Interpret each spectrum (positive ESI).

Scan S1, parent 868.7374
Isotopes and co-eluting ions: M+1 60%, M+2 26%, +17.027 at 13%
- 573.486 | 100 "C37H65O4+";
- 597.489 | 92 "C39H65O4+";
- 571.474 | 89 "C37H63O4+";
- 868.741 | 46 "C55H98NO6+ precursor";
- 598.488 | 43;
- 574.492 | 41;
- 572.472 | 35;
- 851.711 | 20 "C55H95O6+ (loss of NH3)";
- 852.728 | 17;
- 261.220 | 16 "C18H29O+";
- 599.491 | 10;
- 123.117 | 9;
- 121.104 | 9;
- 135.118 | 8;
- 851.742 | 7;
- 263.236 | 7 "C18H31O+";
- 121.098 | 6;
- 173.126 | 6;
- 109.099 | 5;
- 107.089 | 5;
- 245.228 | 5 "C18H29+";
- 575.494 | 5;
- 834.707 | 5;
- 119.081 | 5;
- 163.152 | 4;
- 261.238 | 4;
- 149.136 | 4;
- 237.224 | 4;
- 133.099 | 4;
- 161.132 | 3;
- 147.119 | 3;
- 337.272 | 3;
- 125.136 | 3;
- 480.402 | 3;
- 317.259 | 3;
- 145.105 | 3
Interpretation: triacylglycerol; TG 52:6; C55H94O6; [M+NH4]+. tR 464 s. CE 20.

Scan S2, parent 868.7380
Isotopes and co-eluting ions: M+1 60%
- 573.485 | 100 "C37H65O4+";
- 597.488 | 92 "C39H65O4+";
- 868.738 | 88 "C55H98NO6+ precursor";
- 571.472 | 83 "C37H63O4+";
- 574.491 | 39;
- 598.490 | 39;
- 572.472 | 35;
- 851.708 | 31 "C55H95O6+ (loss of NH3)";
- 852.716 | 24 "C55H96O6+•";
- 261.218 | 22;
- 575.494 | 14;
- 599.498 | 14;
- 135.118 | 11;
- 121.099 | 7;
- 109.103 | 6;
- 595.470 | 6 "C39H63O4+";
- 317.247 | 6 "C21H33O2+";
- 263.236 | 6 "C18H31O+";
- 149.133 | 5 "C11H17+";
- 138.122 | 5;
- 123.119 | 5;
- 107.086 | 5 "C8H11+";
- 147.116 | 5 "C11H15+";
- 133.102 | 5 "C10H13+";
- 237.224 | 5;
- 311.252 | 4;
- 853.718 | 4;
- 243.210 | 4 "C18H27+";
- 161.133 | 4 "C12H17+";
- 175.132 | 4;
- 834.679 | 3;
- 159.117 | 3;
- 119.087 | 3;
- 173.134 | 3;
- 259.204 | 3;
- 337.287 | 3
Interpretation: [M+NH4]+ of TG 52:6, C55H94O6 (rule-based lipid annotation). tR 468 s. CE 20.

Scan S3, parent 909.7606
- 549.462 | 100 "C33H61N2O4+";
- 656.370 | 32;
- 823.660 | 23 "C51H87N2O6+ (loss of C6H14)";
- 824.691 | 22 "C56H90NO3+ (loss of CH11NO3)";
- 577.502 | 16;
- 571.449 | 15 "C35H59N2O4+";
- 655.322 | 15;
- 655.374 | 13;
- 108.075 | 11;
- 141.132 | 11;
- 147.122 | 11;
- 823.694 | 11;
- 108.066 | 10 "C3H10NO3+";
- 300.222 | 10 "C19H28N2O+•";
- 546.454 | 10 "C34H60NO4+";
- 548.487 | 10 "C31H66NO6+";
- 654.364 | 10
Interpretation: Ion formula C57H101N2O6+; adduct and structure open. This ion alone may not settle the call. tR 467 s. CE 20.

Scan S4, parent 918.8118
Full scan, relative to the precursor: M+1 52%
- 619.527 | 100 "C39H71O5+";
- 603.534 | 38 "C39H71O4+";
- 620.521 | 36 "C38H70NO5+";
- 620.546 | 21 "C35H74NO7+";
- 604.539 | 14;
- 574.498 | 8;
- 621.540 | 8;
- 619.455 | 3;
- 646.563 | 3;
- 918.806 | 3 "C57H108NO7+ precursor";
- 133.102 | 3;
- 604.822 | 2;
- 622.903 | 2;
- 645.539 | 2
Interpretation: Ion formula C57H108NO7+; adduct and structure open. tR 466 s. CE 20.

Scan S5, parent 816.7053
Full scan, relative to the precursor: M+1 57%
- 575.509 | 100;
- 547.476 | 98 "C35H63O4+";
- 601.525 | 90;
- 545.446 | 59 "C34H59NO4+•";
- 573.486 | 57 "C37H65O4+";
- 519.444 | 43 "C33H59O4+";
- 602.540 | 34;
- 207.193 | 34;
- 602.518 | 33 "C38H68NO4+";
- 520.446 | 31 "C33H60O4+•";
- 543.438 | 30 "C35H59O4+";
- 602.474 | 30;
- 519.428 | 29 "C32H57NO4+•";
- 604.425 | 24;
- 518.444 | 21 "C29H60NO6+";
- 517.414 | 21 "C32H55NO4+•";
- 191.182 | 21;
- 576.506 | 20;
- 163.135 | 20 "C11H17N+•";
- 127.108 | 19;
- 816.702 | 19 "C51H94NO6+ precursor";
- 574.503 | 19 "C33H68NO6+";
- 207.177 | 17;
- 151.144 | 16;
- 121.101 | 16;
- 175.149 | 15 "C13H19+";
- 517.443 | 13 "C30H61O6+";
- 576.479 | 12;
- 548.466 | 12 "C34H62NO4+";
- 520.423 | 12;
- 313.280 | 11;
- 526.783 | 11;
- 119.087 | 11 "C9H11+";
- 577.510 | 10;
- 382.063 | 10;
- 546.439 | 9
Interpretation: Ion formula C51H94NO6+; adduct and structure open. tR 463 s. CE 20.

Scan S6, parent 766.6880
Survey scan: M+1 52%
- 577.520 | 100 "C37H69O4+";
- 493.417 | 75;
- 494.428 | 54;
- 549.490 | 40 "C35H65O4+";
- 493.438 | 35;
- 467.414 | 30;
- 495.445 | 24;
- 578.505 | 19;
- 121.107 | 15;
- 496.455 | 13;
- 467.393 | 12;
- 265.256 | 12;
- 493.527 | 10;
- 467.433 | 9;
- 524.475 | 7;
- 239.235 | 6;
- 123.118 | 6;
- 495.326 | 6;
- 247.978 | 6;
- 469.333 | 6;
- 237.229 | 6;
- 497.444 | 6;
- 578.538 | 5;
- 495.415 | 5;
- 523.458 | 5;
- 210.261 | 5;
- 468.399 | 5;
- 521.459 | 4 "C33H61O4+";
- 323.773 | 4;
- 109.103 | 4;
- 121.095 | 4;
- 247.230 | 3;
- 579.546 | 3;
- 579.508 | 3;
- 163.145 | 3;
- 137.127 | 2
Interpretation: Lipid: TG 44:1 (C47H88O6, [M+NH4]+). tR 463 s. CE 20.

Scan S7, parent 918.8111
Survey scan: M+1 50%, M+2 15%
- 619.527 | 100 "C39H71O5+";
- 603.535 | 57 "C39H71O4+";
- 620.526 | 29 "C38H70NO5+";
- 604.542 | 19 "C39H72O4+•";
- 604.516 | 15 "C34H70NO7+";
- 918.813 | 15 "C57H108NO7+ precursor";
- 621.529 | 10;
- 620.557 | 10;
- 602.522 | 5;
- 647.569 | 4;
- 605.513 | 4;
- 281.250 | 3;
- 279.214 | 3;
- 618.499 | 3;
- 575.490 | 3;
- 245.225 | 3;
- 265.251 | 3;
- 576.504 | 3;
- 123.115 | 3;
- 263.235 | 3;
- 575.527 | 2;
- 433.075 | 2;
- 601.515 | 2;
- 107.087 | 2
Interpretation: Ion formula C57H108NO7+; adduct and structure open. tR 463 s. CE 20.

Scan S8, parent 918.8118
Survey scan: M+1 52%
- 619.530 | 100 "C39H71O5+";
- 620.532 | 66;
- 603.535 | 47 "C39H71O4+";
- 604.541 | 25 "C39H72O4+•";
- 603.442 | 15;
- 621.536 | 11;
- 918.802 | 9 "C57H108NO7+ precursor";
- 281.250 | 6;
- 621.572 | 5;
- 602.760 | 5;
- 621.471 | 5 "C37H65O7+";
- 605.536 | 4;
- 245.232 | 4;
- 618.529 | 4;
- 648.564 | 3;
- 221.083 | 3;
- 647.572 | 3;
- 294.290 | 3;
- 575.493 | 3;
- 620.358 | 2;
- 645.556 | 2;
- 149.131 | 2;
- 265.248 | 2
Interpretation: Best ion formula, uncertain: C57H108NO7+. tR 465 s. CE 20.

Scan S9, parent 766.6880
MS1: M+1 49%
- 577.518 | 100 "C37H69O4+";
- 493.425 | 82 "C31H57O4+";
- 578.521 | 81;
- 494.428 | 69;
- 467.410 | 54 "C29H55O4+";
- 468.405 | 45 "C28H54NO4+";
- 495.439 | 34 "C31H59O4+";
- 493.399 | 34;
- 467.755 | 32;
- 550.496 | 23;
- 496.450 | 19;
- 467.431 | 15;
- 239.229 | 12;
- 549.495 | 9;
- 108.093 | 8;
- 524.483 | 8;
- 586.083 | 7;
- 237.228 | 7;
- 323.379 | 7;
- 551.508 | 7;
- 124.123 | 6;
- 155.142 | 5 "C10H19O+";
- 135.114 | 5;
- 521.441 | 5;
- 467.463 | 5;
- 155.150 | 5;
- 467.364 | 5;
- 523.486 | 4;
- 123.115 | 4;
- 183.173 | 4;
- 469.409 | 4;
- 271.222 | 3;
- 339.306 | 3;
- 536.507 | 3;
- 149.145 | 3;
- 314.275 | 3
Interpretation: Ion formula C47H92NO6+; adduct and structure open. tR 465 s. CE 20.

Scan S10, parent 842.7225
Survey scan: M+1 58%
- 571.474 | 100 "C37H63O4+";
- 547.472 | 74 "C35H63O4+";
- 842.722 | 49 "C53H96NO6+ precursor";
- 572.481 | 32 "C37H64O4+•";
- 573.481 | 31;
- 599.501 | 24 "C39H67O4+";
- 545.451 | 20;
- 548.478 | 19;
- 825.697 | 14 "C53H93O6+ (loss of NH3)";
- 123.112 | 13;
- 135.116 | 12;
- 545.474 | 11;
- 600.503 | 10;
- 569.458 | 10 "C37H61O4+";
- 149.126 | 9;
- 546.459 | 8;
- 574.502 | 8 "C33H68NO6+";
- 601.534 | 7;
- 121.099 | 7;
- 311.268 | 7;
- 261.215 | 6;
- 570.467 | 6;
- 543.435 | 6;
- 826.698 | 6;
- 261.226 | 6;
- 572.451 | 6;
- 263.219 | 5;
- 149.137 | 5;
- 602.520 | 5;
- 121.106 | 5;
- 313.271 | 5;
- 311.245 | 5;
- 243.208 | 4;
- 137.132 | 4 "C10H17+";
- 317.242 | 4;
- 331.386 | 4
Interpretation: [M+NH4]+ of TG 50:5, C53H92O6 (rule-based lipid annotation). tR 465 s. CE 20.

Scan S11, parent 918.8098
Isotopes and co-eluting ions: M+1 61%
- 619.529 | 100 "C39H71O5+";
- 620.532 | 48;
- 603.536 | 30 "C39H71O4+";
- 918.818 | 7 "C57H108NO7+ precursor";
- 604.551 | 7 "C35H74NO6+";
- 604.525 | 7;
- 621.540 | 7;
- 263.219 | 6;
- 605.549 | 6 "C39H73O4+";
- 602.518 | 4;
- 901.808 | 4;
- 601.513 | 4;
- 149.134 | 4 "C11H17+";
- 574.482 | 4;
- 574.505 | 3;
- 281.256 | 3;
- 340.286 | 3;
- 617.504 | 3;
- 573.495 | 3;
- 902.763 | 3;
- 884.770 | 2;
- 125.102 | 2;
- 618.525 | 2;
- 263.250 | 2;
- 508.606 | 2;
- 300.237 | 2
Interpretation: Best ion formula, uncertain: C57H108NO7+. tR 468 s. CE 20.

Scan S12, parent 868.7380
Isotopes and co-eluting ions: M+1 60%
- 571.471 | 100 "C37H63O4+";
- 573.485 | 96 "C37H65O4+";
- 597.487 | 92 "C39H65O4+";
- 868.737 | 59 "C55H98NO6+ precursor";
- 598.491 | 47;
- 574.493 | 46 "C37H66O4+•";
- 572.474 | 38;
- 851.709 | 29 "C55H95O6+ (loss of NH3)";
- 261.220 | 25 "C18H29O+";
- 852.720 | 18 "C55H96O6+•";
- 599.500 | 12 "C39H67O4+";
- 135.116 | 11;
- 121.102 | 10;
- 575.492 | 10;
- 109.101 | 9 "C8H13+";
- 123.118 | 7;
- 149.131 | 7;
- 263.236 | 7 "C18H31O+";
- 243.211 | 7 "C18H27+";
- 161.133 | 6 "C12H17+";
- 335.257 | 6 "C21H35O3+";
- 311.258 | 6 "C19H35O3+";
- 137.131 | 5;
- 175.145 | 5;
- 262.229 | 5;
- 853.719 | 5;
- 133.100 | 5 "C10H13+";
- 600.526 | 5;
- 833.701 | 4 "C55H93O5+ (loss of H2O + NH3)";
- 237.218 | 4;
- 819.716 | 4;
- 317.255 | 4;
- 107.084 | 4;
- 337.275 | 3;
- 599.469 | 3;
- 238.223 | 3
Interpretation: triacylglycerol; TG 52:6; C55H94O6; [M+NH4]+. tR 467 s. CE 20.

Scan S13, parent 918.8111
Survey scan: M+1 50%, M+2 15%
- 619.530 | 100 "C39H71O5+";
- 603.537 | 66 "C39H71O4+";
- 620.542 | 26 "C35H74NO7+";
- 604.542 | 22;
- 620.518 | 14;
- 621.536 | 11 "C38H71NO5+•";
- 605.551 | 7 "C39H73O4+";
- 918.804 | 6 "C57H108NO7+ precursor";
- 281.245 | 6;
- 575.500 | 5 "C37H67O4+";
- 619.699 | 3;
- 645.557 | 3;
- 339.277 | 3;
- 600.520 | 3;
- 607.816 | 3;
- 604.505 | 3;
- 576.504 | 3;
- 575.528 | 3;
- 601.510 | 3;
- 282.252 | 2;
- 603.653 | 2;
- 605.523 | 2
Interpretation: Ion formula C57H108NO7+; adduct and structure open. tR 464 s. CE 20.

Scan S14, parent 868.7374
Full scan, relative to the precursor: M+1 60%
- 573.487 | 100 "C37H65O4+";
- 597.489 | 64 "C39H65O4+";
- 571.472 | 48 "C37H63O4+";
- 868.734 | 47 "C55H98NO6+ precursor";
- 574.492 | 40;
- 572.479 | 20 "C37H64O4+•";
- 598.498 | 19 "C39H66O4+•";
- 261.221 | 18 "C18H29O+";
- 595.462 | 16 "C38H61NO4+•";
- 595.486 | 15;
- 851.725 | 13;
- 121.099 | 12;
- 851.690 | 12;
- 596.473 | 12;
- 599.490 | 11 "C38H65NO4+•";
- 852.713 | 11 "C54H94NO6+ (loss of CH4)";
- 109.102 | 8 "C8H13+";
- 575.494 | 8;
- 135.117 | 7;
- 575.683 | 6;
- 161.130 | 6;
- 243.209 | 6;
- 596.504 | 5 "C39H66NO3+";
- 121.105 | 5;
- 600.503 | 5;
- 569.464 | 4;
- 123.118 | 4;
- 263.231 | 4;
- 237.223 | 3;
- 149.126 | 3;
- 317.239 | 3;
- 834.706 | 3;
- 262.216 | 3;
- 175.147 | 3;
- 853.688 | 3;
- 105.070 | 3
Interpretation: Lipid: TG 52:6 (C55H94O6, [M+NH4]+). Sum composition; the individual chains are not resolved. tR 469 s. CE 20.

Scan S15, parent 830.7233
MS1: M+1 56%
- 573.490 | 100 "C37H65O4+";
- 559.467 | 58;
- 574.492 | 36;
- 533.455 | 28 "C34H61O4+";
- 830.729 | 17 "C52H96NO6+ precursor";
- 311.260 | 15;
- 534.455 | 14 "C33H60NO4+";
- 263.247 | 10;
- 575.501 | 8 "C37H67O4+";
- 560.482 | 7;
- 135.117 | 6;
- 263.229 | 6;
- 223.203 | 6;
- 337.286 | 5;
- 337.265 | 5;
- 205.195 | 4 "C15H25+";
- 561.478 | 4;
- 123.124 | 4;
- 311.275 | 3;
- 109.099 | 3;
- 796.668 | 3;
- 121.104 | 3;
- 575.459 | 3;
- 121.096 | 3;
- 109.106 | 3;
- 125.087 | 2;
- 338.274 | 2;
- 237.225 | 2;
- 223.192 | 2
Interpretation: Level 3: TG 49:4 | C52H92O6 | [M+NH4]+. tR 471 s. CE 20.

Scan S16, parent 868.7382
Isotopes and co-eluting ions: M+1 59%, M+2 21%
- 573.486 | 100 "C37H65O4+";
- 597.489 | 89 "C39H65O4+";
- 571.470 | 86 "C37H63O4+";
- 868.738 | 51 "C55H98NO6+ precursor";
- 598.492 | 40;
- 572.475 | 39;
- 574.492 | 35 "C37H66O4+•";
- 851.711 | 24 "C55H95O6+ (loss of NH3)";
- 261.220 | 21 "C18H29O+";
- 852.723 | 20 "C55H96O6+•";
- 149.131 | 12;
- 121.102 | 11;
- 599.501 | 9 "C39H67O4+";
- 135.117 | 9;
- 575.491 | 9;
- 109.101 | 8 "C8H13+";
- 574.467 | 8;
- 123.117 | 7;
- 317.248 | 7 "C21H33O2+";
- 263.236 | 7 "C18H31O+";
- 311.258 | 6 "C19H35O3+";
- 163.149 | 5;
- 107.085 | 4;
- 135.104 | 4;
- 337.273 | 4;
- 161.133 | 4;
- 853.724 | 4;
- 243.208 | 4;
- 259.204 | 3;
- 245.229 | 3;
- 173.131 | 3;
- 105.073 | 3;
- 237.213 | 3;
- 262.222 | 3;
- 219.213 | 3;
- 834.703 | 3
Interpretation: triacylglycerol; TG 52:6; C55H94O6; [M+NH4]+. tR 465 s. CE 20.

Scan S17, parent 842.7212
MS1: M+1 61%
- 571.472 | 100 "C37H63O4+";
- 547.470 | 46 "C35H63O4+";
- 572.473 | 32;
- 573.480 | 20;
- 842.711 | 15;
- 548.467 | 14 "C34H62NO4+";
- 261.224 | 12;
- 825.696 | 10 "C53H93O6+ (loss of NH3)";
- 121.102 | 9;
- 262.225 | 9;
- 545.454 | 8 "C35H61O4+";
- 574.495 | 8;
- 237.229 | 6;
- 826.684 | 5;
- 546.457 | 4;
- 135.115 | 4;
- 123.116 | 4;
- 317.244 | 4;
- 548.492 | 4;
- 149.132 | 4;
- 599.492 | 4;
- 311.251 | 4;
- 133.101 | 3;
- 163.146 | 3;
- 600.505 | 3;
- 311.266 | 3;
- 808.711 | 2;
- 161.134 | 2;
- 569.464 | 2;
- 573.353 | 2;
- 543.438 | 2;
- 807.686 | 2
Interpretation: [M+NH4]+ of TG 50:5, C53H92O6 (rule-based lipid annotation). Sum composition; the individual chains are not resolved. tR 464 s. CE 20.

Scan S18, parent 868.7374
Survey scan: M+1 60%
- 573.486 | 100 "C37H65O4+";
- 595.469 | 39 "C39H63O4+";
- 574.489 | 33;
- 868.735 | 33 "C55H98NO6+ precursor";
- 597.487 | 25 "C39H65O4+";
- 571.476 | 24 "C37H63O4+";
- 596.473 | 21;
- 261.220 | 15 "C18H29O+";
- 851.710 | 14 "C55H95O6+ (loss of NH3)";
- 575.494 | 9;
- 598.482 | 9 "C38H64NO4+";
- 121.102 | 8;
- 572.470 | 7 "C36H62NO4+";
- 263.234 | 6;
- 109.103 | 6;
- 852.699 | 5;
- 123.118 | 5;
- 572.491 | 5 "C33H66NO6+";
- 851.741 | 4;
- 149.135 | 4;
- 313.273 | 4;
- 599.511 | 4;
- 852.733 | 4;
- 317.250 | 3;
- 598.518 | 3;
- 262.240 | 3;
- 833.683 | 3;
- 600.511 | 3;
- 853.717 | 3;
- 243.212 | 3;
- 299.239 | 3;
- 135.122 | 3;
- 587.029 | 3;
- 259.212 | 2;
- 259.202 | 2;
- 504.453 | 2
Interpretation: Level 3: TG 52:6 | C55H94O6 | [M+NH4]+. tR 470 s. CE 20.

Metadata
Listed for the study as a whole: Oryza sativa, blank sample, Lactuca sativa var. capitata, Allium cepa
MS platform: Waters Xevo G2 Q-Tof
Run details: tissue: fruit storage parenchyma(fruit flesh); organism: Persea americana
Dataset: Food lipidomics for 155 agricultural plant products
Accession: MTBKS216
